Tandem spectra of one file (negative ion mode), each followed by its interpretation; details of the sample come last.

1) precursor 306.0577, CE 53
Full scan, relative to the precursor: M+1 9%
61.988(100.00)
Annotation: Formula only (level 4): ion C9H12N3O9-; adduct uncertain. Elutes at 4.9 min.

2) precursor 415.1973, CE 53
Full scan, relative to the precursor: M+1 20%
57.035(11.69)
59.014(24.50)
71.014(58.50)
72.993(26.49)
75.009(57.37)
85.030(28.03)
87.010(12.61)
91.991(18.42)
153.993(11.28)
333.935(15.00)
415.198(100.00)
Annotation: Main product ions: 75.009 C2H3O3-, 71.014 C3H3O2-. C20H31O9-; most likely C20H32O9 as [M-H]-. No structure assigned. Confidence 0.91. Elutes at 2.3 min.

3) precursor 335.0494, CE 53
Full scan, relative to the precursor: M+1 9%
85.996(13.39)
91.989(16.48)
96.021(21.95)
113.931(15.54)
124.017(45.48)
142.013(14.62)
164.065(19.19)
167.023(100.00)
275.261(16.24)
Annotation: Composition C10H7N8O6-; not identified further. Confidence 0.95. Elutes at 8.8 min.

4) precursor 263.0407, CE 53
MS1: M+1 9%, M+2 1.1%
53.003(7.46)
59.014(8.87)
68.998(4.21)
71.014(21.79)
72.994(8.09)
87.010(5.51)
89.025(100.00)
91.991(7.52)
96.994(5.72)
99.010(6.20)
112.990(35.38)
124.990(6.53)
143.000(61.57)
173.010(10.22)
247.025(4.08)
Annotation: Peaks explained: 173.010 C6H5O6-, 89.025 C3H5O3-, 72.994 C2HO3-, 71.014 C3H3O2-, 59.014 C2H3O2-, 53.003 C3HO-. Composition C9H11O9-; not identified further. Confidence 0.96. Elutes at 2.1 min.
Possible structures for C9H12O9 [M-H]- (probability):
CC(O)C(=O)OC(O)(CO)C1OC(=O)C(O)=C1O (0.07)
CC(O)C(=O)OC1(CO)OC(=O)C(CO)OC1=O (0.07)
something else (0.86)

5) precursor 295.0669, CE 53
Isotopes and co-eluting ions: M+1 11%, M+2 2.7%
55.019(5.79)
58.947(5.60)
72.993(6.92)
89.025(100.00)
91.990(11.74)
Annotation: Fragment formulas: 89.025 C3H5O3-, 72.993 C2HO3-. Composition C10H15O10-; not identified further. Confidence 0.95. Elutes at 1.7 min.

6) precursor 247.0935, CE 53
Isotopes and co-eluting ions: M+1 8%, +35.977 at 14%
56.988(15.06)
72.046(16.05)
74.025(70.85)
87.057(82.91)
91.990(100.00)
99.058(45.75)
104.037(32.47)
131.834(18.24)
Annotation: Assigned ions: 87.057 C3H7N2O-, 74.025 C2H4NO2-. C9H15N2O6-; most likely C9H16N2O6 as [M-H]-. No structure assigned. Confidence 0.96. Elutes at 6.2 min.
Possible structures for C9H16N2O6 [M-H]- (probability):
CC(=O)NC(C(=O)NC(CO)C(=O)O)C(C)O (in silico) (0.10)
CC(O)CC(=O)NCC(=O)NC(CO)C(=O)O (in silico) (0.03)
something else (0.87)

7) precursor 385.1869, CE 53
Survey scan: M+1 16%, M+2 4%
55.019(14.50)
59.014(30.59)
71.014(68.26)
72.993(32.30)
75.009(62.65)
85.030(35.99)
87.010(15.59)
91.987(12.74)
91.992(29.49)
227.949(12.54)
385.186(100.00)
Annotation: Fragments: 85.030 C4H5O2-, 75.009 C2H3O3-, 71.014 C3H3O2-. C19H29O8-; most likely C19H30O8 as [M-H]-. No structure assigned. Confidence 0.94. Elutes at 1.7 min.

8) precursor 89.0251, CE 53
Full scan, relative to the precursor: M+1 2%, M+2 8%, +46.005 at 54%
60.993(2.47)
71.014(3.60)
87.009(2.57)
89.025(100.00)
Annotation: Fragments: 71.014 C3H3O2-, 60.993 CHO3-. C3H5O3-; most likely C3H6O3 as [M-H]-. No structure assigned. Confidence 0.90. Elutes at 16.4 min.
Possible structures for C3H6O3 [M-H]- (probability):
Lactic acid, CC(O)C(=O)O (0.07)
Dihydroxyacetone, O=C(CO)CO (0.07)
Glyceraldehyde, O=CC(O)CO (0.05)
3,3-dihydroxypropanal, O=CCC(O)O (0.04)
prop-2-ene-1,1,2-triol, C=C(O)C(O)O (0.04)
something else (0.73)

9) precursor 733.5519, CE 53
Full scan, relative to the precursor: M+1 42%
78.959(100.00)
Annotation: [M+HCOO]- of SM 33:1;O2, C38H77N2O6P. Confidence 0.93. Elutes at 8.8 min.

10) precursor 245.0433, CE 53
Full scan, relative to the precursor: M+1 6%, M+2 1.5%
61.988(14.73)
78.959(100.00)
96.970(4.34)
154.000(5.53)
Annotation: Assigned ions: 96.970 H2O4P-, 78.959 O3P-. Composition C6H14O8P-; not identified further. Confidence 1.00. Elutes at 11.3 min.

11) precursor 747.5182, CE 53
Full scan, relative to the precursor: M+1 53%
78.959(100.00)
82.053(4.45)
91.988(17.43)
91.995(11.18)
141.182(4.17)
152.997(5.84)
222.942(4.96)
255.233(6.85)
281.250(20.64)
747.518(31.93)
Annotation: Main product ions: 281.250 C18H33O2-, 255.233 C16H31O2-, 78.959 O3P-. [M-H]- of PG 16:0_18:1, C40H77O10P (rule-based lipid annotation). Double-bond positions are not determined. Elutes at 4.4 min.

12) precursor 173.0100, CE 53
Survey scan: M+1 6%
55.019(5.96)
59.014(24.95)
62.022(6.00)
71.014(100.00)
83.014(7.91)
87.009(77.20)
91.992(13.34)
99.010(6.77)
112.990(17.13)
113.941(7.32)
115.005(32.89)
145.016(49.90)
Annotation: Main product ions: 87.009 C3H3O3-, 83.014 C4H3O2-, 71.014 C3H3O2-, 59.014 C2H3O2-. Composition C6H5O6-; not identified further. Confidence 0.90. Elutes at 1.8 min.

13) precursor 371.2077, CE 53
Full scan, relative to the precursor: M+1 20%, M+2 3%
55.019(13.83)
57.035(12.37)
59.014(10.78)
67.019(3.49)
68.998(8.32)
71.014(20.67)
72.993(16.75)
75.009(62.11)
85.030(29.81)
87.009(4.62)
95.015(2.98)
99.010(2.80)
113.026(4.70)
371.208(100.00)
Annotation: Main product ions: 85.030 C4H5O2-, 75.009 C2H3O3-, 72.993 C2HO3-, 71.014 C3H3O2-. Best ion formula, uncertain: C19H31O7-. Confidence 0.70. Elutes at 1.6 min.

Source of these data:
Species: Mus musculus
Instrument: Thermo Q Exactive Orbitrap
Time: 4 h after injection
Material: duodenum intestinal content
Treatment: vehicle (saline)
This injection: sample source: Intestinal content; treatment group: Vehicle; chromatography: HILIC; Merck SeQuant ZIC-HILIC (150 x 2.1 mm, 5 µm)
Dataset: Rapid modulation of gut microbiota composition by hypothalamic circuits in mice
